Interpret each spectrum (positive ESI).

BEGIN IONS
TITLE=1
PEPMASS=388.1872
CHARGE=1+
55.0548 11 C4H7+
70.0655 100 C4H8N+
72.0811 17 C4H10N+
84.0809 39 C5H10N+
86.0966 86 C5H12N+
89.0598 60
112.0871 11 C5H10N3+
116.0709 16 C5H10NO2+
120.0813 11 C8H10N+
129.1026 27 C6H13N2O+
130.0865 12 C6H12NO2+
133.0863 41
136.0762 11 C8H10NO+
173.1287 36 C8H17N2O2+
189.1235 18 C8H17N2O3+
201.1240 10 C9H17N2O3+
370.1760 19 C20H24N3O4+ loss of H2O
388.1869 99 precursor
END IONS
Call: Formula only (level 4): C20H25N3O5, [M+H]+. tR 2.5 min.

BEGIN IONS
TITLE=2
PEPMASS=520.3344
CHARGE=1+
70.0654 11
72.0811 8
84.0810 16
86.0966 13
87.0442 9 C4H7O2+
89.0598 100 C4H9O2+
90.0631 7
116.0710 5
120.0810 6
129.1025 8
133.0863 68 C6H13O3+
136.0763 6
177.1124 15 C8H17O4+
END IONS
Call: Composition C22H50NO12+; not identified further. Class: Organooxygen compounds. tR 2.7 min.

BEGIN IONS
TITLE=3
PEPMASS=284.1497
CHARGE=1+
70.0654 10 C4H8N+
83.0493 14 C5H7O+
84.0809 13 C5H10N+
86.0966 21 C5H12N+
89.0598 13 C4H9O2+
101.0598 65 C5H9O2+
105.0701 22 C8H9+
135.0808 10 C9H11O+
136.0762 100 C8H10NO+
137.0794 24
150.0916 15 C9H12NO+
161.0600 18
163.0755 10 C10H11O2+
171.0808 21 C12H11O+
185.0965 22 C13H13O+ loss of CH9NO4
213.0916 10 C14H13O2+ loss of H9NO3
231.1019 17 C14H15O3+ loss of 2 H2O + NH3
266.1389 12 C14H20NO4+ loss of H2O
END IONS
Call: Best ion formula, uncertain: C14H22NO5+. tR 2.5 min.

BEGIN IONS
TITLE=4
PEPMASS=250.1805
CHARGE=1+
55.0547 7 C4H7+
59.0496 3 C3H7O+
69.0702 2 C5H9+
81.0699 2 C6H9+
83.0493 3 C5H7O+
101.0599 15 C5H9O2+
145.1014 2 C11H13+
150.1280 44 C10H16N+
151.1313 5
173.0961 2 C12H13O+ loss of C3H11NO
250.1803 100 precursor
END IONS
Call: Composition C15H24NO2+; not identified further. tR 2.9 min.

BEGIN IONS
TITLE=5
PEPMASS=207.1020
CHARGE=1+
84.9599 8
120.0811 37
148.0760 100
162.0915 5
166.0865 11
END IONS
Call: Not annotated. tR 2.7 min.

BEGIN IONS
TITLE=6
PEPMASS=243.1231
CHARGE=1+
91.0543 6 C7H7+
117.0701 6 C9H9+
119.0858 75 C9H11+
120.0891 7
125.0600 6 C7H9O2+
133.1015 19 C10H13+
137.0965 21 C9H13O+
147.0807 8 C10H11O+ loss of C2H8O4
161.0962 36 C11H13O+ loss of CH6O4
162.0995 4
163.1119 5 C11H15O+ loss of CH4O4
165.0912 60 C10H13O2+ loss of C2H6O3
166.0945 7
179.1069 100 C11H15O2+ loss of CH2O2 + H2O
180.1103 12
189.0914 16 C12H13O2+ loss of 3 H2O
207.1019 20 C12H15O3+ loss of 2 H2O
225.1122 14 C12H17O4+ loss of H2O
END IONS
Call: Composition C12H19O5+; not identified further. tR 2.7 min.

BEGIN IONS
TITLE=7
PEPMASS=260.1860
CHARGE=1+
81.0701 9 C6H9+
84.0810 12 C5H10N+
86.0966 14 C5H12N+
95.0856 16 C7H11+
109.1014 8 C8H13+
119.0858 12 C9H11+
121.1014 8 C9H13+
168.1748 12 C11H22N+ loss of C2H4O4
179.1070 11 C11H15O2+ loss of C2H11NO2
196.1701 100 C12H22NO+ loss of CH2O2 + H2O
197.1736 11
207.1020 8
214.1806 97 C12H24NO2+ loss of CH2O2
215.1841 12
224.1647 9 C13H22NO2+ loss of 2 H2O
225.1123 8
242.1752 21 C13H24NO3+ loss of H2O
260.1855 15 precursor
END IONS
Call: Composition C13H26NO4+; not identified further. tR 2.9 min.

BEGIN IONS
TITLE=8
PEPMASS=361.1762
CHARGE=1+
70.0655 22 C4H8N+
72.0811 11 C4H10N+
84.0809 18 C5H10N+
86.0966 22 C5H12N+
116.0709 15 C5H10NO2+
130.0867 22 C6H12NO2+
149.0601 27 C9H9O2+
149.0838 17 C9H11NO+•
150.0917 37 C9H12NO+
153.0549 31 C8H9O3+
157.1337 14 C8H17N2O+
170.0605 11 C11H8NO+
195.0661 10 C10H11O4+
229.1551 11 C11H21N2O3+
245.1288 13 C14H17N2O2+
261.1237 60 C14H17N2O3+
344.1496 100 C19H22NO5+ loss of NH3
361.1760 57 precursor
END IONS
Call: Best ion formula, uncertain: C19H25N2O5+. tR 2.5 min.

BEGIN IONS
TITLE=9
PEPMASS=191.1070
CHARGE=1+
67.0546 8 C5H7+
79.0545 13 C6H7+
91.0543 6 C7H7+
93.0700 11 C7H9+ loss of C5H6O2
107.0857 12 C8H11+ loss of C4H4O2
119.0858 16 C9H11+ loss of C3H4O2
121.1014 7 C9H13+ loss of C3H2O2
128.0196 6
131.0859 36 C10H11+ loss of C2H4O2
133.1015 8 C10H13+ loss of C2H2O2
135.1172 39 C10H15+ loss of C2O2
145.1015 29 C11H13+ loss of CH2O2
147.0807 5 C10H11O+ loss of C2H4O
149.0963 22 C10H13O+ loss of C2H2O
163.1119 100 C11H15O+ loss of CO
164.1153 12
173.0965 7 C12H13O+ loss of H2O
191.1071 33 precursor
END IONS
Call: Composition C12H15O2+; not identified further. tR 2.6 min.

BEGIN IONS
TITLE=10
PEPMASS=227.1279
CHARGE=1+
119.0858 5 C9H11+
121.1013 100 C9H13+
122.1046 10
135.1171 4 C10H15+ loss of C2H4O4
149.0962 4 C10H13O+ loss of C2H6O3
163.1118 21 C11H15O+ loss of CH2O2 + H2O
181.1225 13 C11H17O2+ loss of CH2O2
191.1069 19 C12H15O2+ loss of 2 H2O
209.1174 5 C12H17O3+ loss of H2O
227.1278 9 precursor
END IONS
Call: Composition C12H19O4+; not identified further. tR 2.6 min.

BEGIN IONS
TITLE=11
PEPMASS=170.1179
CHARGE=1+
55.0548 10 C4H7+
67.0546 10 C5H7+
69.0703 11 C5H9+
82.0653 10 C5H8N+ loss of C4H8O2
83.0857 11 C6H11+ loss of C3H5NO2
85.0650 17 C5H9O+ loss of C4H7NO
93.0700 14 C7H9+ loss of C2H7NO2
95.0856 36 C7H11+ loss of C2H5NO2
97.0650 11 C6H9O+ loss of C3H7NO
97.1013 10 C7H13+ loss of C2H3NO2
107.0857 13 C8H11+ loss of CH5NO2
110.0603 43 C6H8NO+ loss of C3H8O
110.0966 45 C7H12N+ loss of C2H4O2
125.0964 15 C8H13O+ loss of CH3NO
127.1121 17 C8H15O+ loss of HNCO
138.0918 100 C8H12NO+ loss of CH4O
140.1074 36 C8H14NO+ loss of CH2O
170.1178 68 precursor
END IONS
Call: Composition C9H16NO2+; not identified further. tR 2.5 min.

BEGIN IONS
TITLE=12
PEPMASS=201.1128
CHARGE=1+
67.0546 7 C5H7+
91.0543 13 C7H7+
93.0700 12 C7H9+
95.0856 21 C7H11+
101.0234 17
109.1013 14 C8H13+ loss of C2H4O4
115.9795 8
119.0858 100 C9H11+ loss of CH6O4
120.0892 9
123.0807 6 C8H11O+ loss of C2H6O3
131.9746 12
137.0965 98 C9H13O+ loss of CH2O2 + H2O
138.0999 9
147.0808 13 C10H11O+ loss of 3 H2O
155.1068 9 C9H15O2+ loss of CH2O2
165.0913 14 C10H13O2+ loss of 2 H2O
183.1020 7 C10H15O3+ loss of H2O
201.1127 50 precursor
END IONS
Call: Level 3: related to the [M+H]+ ion of Azelaic acid, O=C(O)CCCCCCCC(=O)O, with +C (+12.0000 Da). That gives C10H16O4 ([M+H]+). The scaffold is a hypothesis. tR 2.5 min.

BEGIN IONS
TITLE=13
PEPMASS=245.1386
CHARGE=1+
119.0858 6 C9H11+
121.1014 100 C9H13+
122.1046 10
135.1171 4 C10H15+
149.0963 5 C10H13O+ loss of C2H8O4
163.1118 21 C11H15O+ loss of CH6O4
181.1225 15 C11H17O2+ loss of CH2O2 + H2O
191.1069 24 C12H15O2+ loss of 3 H2O
209.1174 8 C12H17O3+ loss of 2 H2O
227.1278 14 C12H19O4+ loss of H2O
END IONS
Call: C12H21O5+; most likely C12H20O5 as [M+H]+. No structure assigned. tR 2.6 min.

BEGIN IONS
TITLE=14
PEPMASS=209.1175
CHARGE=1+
79.0544 4 C6H7+
93.0700 6 C7H9+
107.0856 5 C8H11+
119.0858 10 C9H11+ loss of C3H6O3
121.1014 100 C9H13+ loss of C3H4O3
122.1047 9
131.0858 8 C10H11+ loss of C2H6O3
133.1015 8 C10H13+ loss of C2H4O3
135.1171 15 C10H15+ loss of C2H2O3
145.1015 12 C11H13+ loss of CH2O2 + H2O
149.0963 13 C10H13O+ loss of C2H4O2
163.1118 49 C11H15O+ loss of CH2O2
164.1151 6
191.1070 34 C12H15O2+ loss of H2O
192.1100 5
209.1174 4 precursor
END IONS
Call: Composition C12H17O3+; not identified further. tR 2.6 min.

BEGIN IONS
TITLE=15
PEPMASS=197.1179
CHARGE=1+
93.0700 11 C7H9+
96.0444 5
106.9920 4
107.0857 30 C8H11+ loss of C3H6O3
124.0760 19
125.0029 4
133.1015 30 C10H13+ loss of CH2O2 + H2O
135.1172 57 C10H15+ loss of CH2O3
136.1205 6
138.0919 6
151.1120 6 C10H15O+ loss of CH2O2
152.1072 16
161.0963 27 C11H13O+ loss of 2 H2O
162.0995 4
179.1070 94 C11H15O2+ loss of H2O
180.1021 5
180.1104 9
197.1178 100 precursor
END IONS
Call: Formula C11H16O3, ion [M+H]+. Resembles Loliolide (C1(C)(C)CC(O)CC2(C)OC(=O)C=C12) but not peak for peak; possibly an isomer. tR 2.9 min.

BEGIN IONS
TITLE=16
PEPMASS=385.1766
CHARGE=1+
55.0548 5 C4H7+
70.0655 4 C4H8N+
84.0810 8 C5H10N+
86.0966 8 C5H12N+
101.0599 5 C5H9O2+
116.0707 5 C5H10NO2+
120.0812 5 C8H10N+
126.0916 6 C7H12NO+
133.0651 6 C9H9O+
165.0548 4 C9H9O3+
191.0557 4
214.1073 4 C10H16NO4+
249.1026 7 C16H13N2O+
267.1128 13 C16H15N2O2+
285.1245 10 C16H17N2O3+
294.1129 4 C18H16NO3+ loss of C3H9NO2
367.1656 7 C21H23N2O4+ loss of H2O
385.1763 100 precursor
END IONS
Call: C21H25N2O5+; most likely C21H24N2O5 as [M+H]+. No structure assigned. tR 2.7 min.

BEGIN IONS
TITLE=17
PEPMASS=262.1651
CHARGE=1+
119.0858 5 C9H11+
121.1014 100 C9H13+
122.1047 10
163.1118 20 C11H15O+ loss of CH9NO4
181.1226 25 C11H17O2+ loss of CH7NO3
191.1070 36 C12H15O2+ loss of H9NO3
192.1105 5
209.1175 22 C12H17O3+ loss of 2 H2O + NH3
227.1279 71 C12H19O4+ loss of H2O + NH3
228.1313 9
END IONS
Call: C12H24NO5+; most likely C12H20O5 as [M+NH4]+. No structure assigned. tR 2.6 min.

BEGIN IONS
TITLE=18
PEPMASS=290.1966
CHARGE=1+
62.0605 47 C2H8NO+
81.0701 11 C6H9+
95.0857 8 C7H11+
107.0857 7 C8H11+
109.0650 9 C7H9O+
135.0808 8 C9H11O+
147.1172 10 C11H15+
160.0508 12
186.0918 8
219.1380 11 C14H19O2+ loss of H9NO3
236.1647 32 C14H22NO2+ loss of 3 H2O
237.1485 7 C14H21O3+ loss of 2 H2O + NH3
254.1751 100 C14H24NO3+ loss of 2 H2O
255.1784 17
272.1857 66 C14H26NO4+ loss of H2O
272.2223 8
273.1891 10
290.1962 7 precursor
END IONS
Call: C14H28NO5+; most likely C14H27NO5 as [M+H]+. No structure assigned. tR 2.8 min.

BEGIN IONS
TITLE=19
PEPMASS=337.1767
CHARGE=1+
55.0547 7 C4H7+
94.0652 9 C6H8N+
126.0916 17 C7H12NO+
136.0761 17 C8H10NO+
138.0917 12 C8H12NO+
148.0759 48 C9H10NO+
152.0709 8 C8H10NO2+
154.0863 10 C8H12NO2+
164.0706 17 C9H10NO2+
166.0865 100 C9H12NO2+
167.0897 12
182.0817 15 C9H12NO3+
194.0818 27 C10H12NO3+
212.0921 9 C10H14NO4+
231.1490 10 C14H19N2O+
273.1600 24 C16H21N2O2+ loss of CH2O2 + H2O
291.1705 13 C16H23N2O3+ loss of CH2O2
319.1660 11 C17H23N2O4+ loss of H2O
END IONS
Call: C17H25N2O5+; most likely C17H24N2O5 as [M+H]+. No structure assigned. tR 3.0 min.

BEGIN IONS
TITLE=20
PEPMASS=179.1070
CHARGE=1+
91.0543 18 C7H7+ loss of C4H8O2
117.0701 6 C9H9+ loss of C2H6O2
119.0858 100 C9H11+ loss of C2H4O2
120.0891 10
133.1015 28 C10H13+ loss of CH2O2
137.0965 12 C9H13O+ loss of C2H2O
161.0963 15 C11H13O+ loss of H2O
179.1070 21 precursor
END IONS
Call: Composition C11H15O2+; not identified further. tR 2.7 min.

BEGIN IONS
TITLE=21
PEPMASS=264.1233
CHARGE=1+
55.0548 20 C4H7+
59.0496 48 C3H7O+
70.0655 62 C4H8N+
73.0109 16
101.0599 49 C5H9O2+
107.0493 42 C7H7O+
109.0763 18
116.0709 100 C5H10NO2+
120.0811 22 C8H10N+
122.0968 26 C8H12N+
131.0705 23 C6H11O3+
142.0654 14 C10H8N+
165.0547 16 C9H9O3+ loss of C5H9NO
165.1389 40
218.1179 50 C13H16NO2+ loss of CH2O2
246.1121 15 C14H16NO3+ loss of H2O
248.1647 15
264.1226 35 precursor
END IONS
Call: C14H18NO4+; most likely C14H17NO4 as [M+H]+. No structure assigned. Class: Carboxylic acids and derivatives. tR 2.8 min.

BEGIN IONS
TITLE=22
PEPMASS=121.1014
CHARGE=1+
55.0547 3 C4H7+ loss of C5H6
56.9653 8
62.9295 11
67.0546 26 C5H7+ loss of C4H6
70.0129 18
79.0181 43
79.0544 58 C6H7+ loss of C3H6
80.0577 3
88.0232 12
91.0542 3 C7H7+ loss of C2H6
93.0699 73 C7H9+ loss of C2H4
94.0733 6
103.9556 4
105.0700 8 C8H9+ loss of CH4
121.1014 100 precursor
END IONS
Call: Composition C9H13+; not identified further. tR 2.6 min.

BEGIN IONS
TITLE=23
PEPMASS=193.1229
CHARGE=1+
91.0543 7 C7H7+
105.0700 9 C8H9+ loss of C4H8O2
107.0856 15 C8H11+ loss of C4H6O2
121.1014 4 C9H13+ loss of C3H4O2
131.0858 7 C10H11+ loss of C2H6O2
133.1015 100 C10H13+ loss of C2H4O2
134.1048 11
147.1171 51 C11H15+ loss of CH2O2
148.1204 6
165.1276 9 C11H17O+ loss of CO
175.1120 12 C12H15O+ loss of H2O
193.1228 24 precursor
END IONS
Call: Composition C12H17O2+; not identified further. tR 2.6 min.

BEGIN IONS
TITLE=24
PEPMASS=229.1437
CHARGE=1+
69.0703 11 C5H9+
93.0700 10 C7H9+
107.0856 12 C8H11+
121.1015 12 C9H13+
122.1048 12
131.0858 10 C10H11+ loss of C2H10O4
133.1015 100 C10H13+ loss of C2H8O4
135.1171 9 C10H15+ loss of C2H6O4
147.1172 28 C11H15+ loss of CH6O4
149.0965 10 C10H13O+ loss of C2H8O3
150.0997 18
151.1120 67 C10H15O+ loss of C2H6O3
155.0705 23 C8H11O3+ loss of C4H10O
168.1102 25
175.1119 14 C12H15O+ loss of 3 H2O
193.1228 40 C12H17O2+ loss of 2 H2O
194.1180 13
211.1333 42 C12H19O3+ loss of H2O
END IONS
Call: C12H21O4+; most likely C12H20O4 as [M+H]+. No structure assigned. tR 2.6 min.
Possible structures for C12H20O4 [M+H]+ (probability): 11-hydroxy-9,10-dihydrojasmonic acid, CC(O)CCCC1C(=O)CCC1CC(=O)O (9%) | 12-hydroxy-9,10-dihydrojasmonic acid, O=C(O)CC1CCC(=O)C1CCCCCO (6%) | CCC(O)CCC1C(=O)CCC1CC(=O)O (in silico) (3%) | not listed (82%)

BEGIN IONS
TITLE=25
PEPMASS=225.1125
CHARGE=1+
91.0543 10 C7H7+
117.0701 8 C9H9+
119.0858 100 C9H11+
120.0891 9
121.1014 6 C9H13+
125.0600 6 C7H9O2+
133.1015 24 C10H13+ loss of C2H4O4
137.0965 28 C9H13O+ loss of C3H4O3
147.0807 8 C10H11O+ loss of C2H6O3
161.0962 33 C11H13O+ loss of CH2O2 + H2O
164.1073 10
165.0913 33 C10H13O2+ loss of C2H4O2
179.1070 44 C11H15O2+ loss of CH2O2
180.1104 5
182.1181 5
189.0914 7 C12H13O2+ loss of 2 H2O
END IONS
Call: Composition C12H17O4+; not identified further. tR 2.7 min.

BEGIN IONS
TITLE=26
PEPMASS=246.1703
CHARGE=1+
86.0966 20 C5H12N+
87.0443 17 C4H7O2+
101.0598 36 C5H9O2+
107.0858 15 C8H11+
109.0649 15 C7H9O+
121.1015 93 C9H13+
124.0871 25
147.1173 27 C11H15+ loss of CH9NO4
163.1119 19 C11H15O+ loss of CH9NO3
181.1227 17 C11H17O2+ loss of CH7NO2
182.1544 100 C11H20NO+ loss of CH2O2 + H2O
191.1073 22
193.1229 17 C12H17O2+ loss of 2 H2O + NH3
200.1650 83 C11H22NO2+ loss of CH2O2
202.0866 24
211.1331 17 C12H19O3+ loss of H2O + NH3
228.1962 18
246.1702 17 precursor
END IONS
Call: Composition C12H24NO4+; not identified further. tR 2.7 min.

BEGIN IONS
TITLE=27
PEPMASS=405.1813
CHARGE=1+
70.0655 8 C4H8N+
72.0811 5 C4H10N+
84.0809 10 C5H10N+
86.0965 8 C5H12N+
116.0706 4 C5H10NO2+
120.0811 6 C8H10N+
121.0649 5 C8H9O+
130.0869 4 C6H12NO2+
173.1286 9 C8H17N2O2+
188.0707 10 C11H10NO2+
285.1234 29 C16H17N2O3+
286.1269 5
298.1319 8 C17H18N2O3+•
311.1391 6 C18H19N2O3+ loss of C6H6O
359.1765 15 C23H23N2O2+ loss of CH2O2
360.1793 4
362.1390 5 C22H20NO4+ loss of C2H5N
405.1811 100 precursor
END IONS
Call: Best ion formula, uncertain: C24H25N2O4+. tR 2.6 min.

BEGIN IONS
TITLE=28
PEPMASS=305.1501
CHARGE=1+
73.0287 4 C3H5O2+
89.0599 15
122.0602 5 C7H8NO+
124.0761 9 C7H10NO+
126.0915 6 C7H12NO+
133.0863 9
136.0761 25 C8H10NO+
146.0928 5
150.0552 6 C8H8NO2+
152.0708 10 C8H10NO2+
164.0708 100 C9H10NO2+
165.0742 8
180.1023 24 C10H14NO2+
182.0816 23 C9H12NO3+
305.1501 8 precursor
END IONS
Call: Composition C16H21N2O4+; not identified further. Class: Pyridines and derivatives. tR 2.8 min.

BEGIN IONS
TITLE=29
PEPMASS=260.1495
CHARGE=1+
119.0858 33 C9H11+
121.1014 6 C9H13+
133.1015 7 C10H13+
137.0965 9 C9H13O+
147.0807 5 C10H11O+
161.0962 21 C11H13O+ loss of CH9NO4
163.1119 4 C11H15O+ loss of CH7NO4
165.0912 56 C10H13O2+ loss of C2H9NO3
166.0946 6
179.1069 100 C11H15O2+ loss of CH7NO3
180.1102 12
189.0914 15 C12H13O2+ loss of H9NO3
207.1019 31 C12H15O3+ loss of 2 H2O + NH3
208.1052 4
225.1123 58 C12H17O4+ loss of H2O + NH3
226.1156 8
243.1228 16 C12H19O5+ loss of NH3
END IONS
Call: Composition C12H22NO5+; not identified further. tR 2.7 min.

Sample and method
Source: Homo sapiens
Mass spectrometer: Q Exactive
Study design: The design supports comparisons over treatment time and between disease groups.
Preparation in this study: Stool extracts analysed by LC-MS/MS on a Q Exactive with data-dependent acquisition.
Sample metadata: clinical group: inflammatory bowel disease; time: week 2; material: feces
Title: Untargeted Metabolomics Samples UCSD
Tags: untargeted metabolomics, LCMS
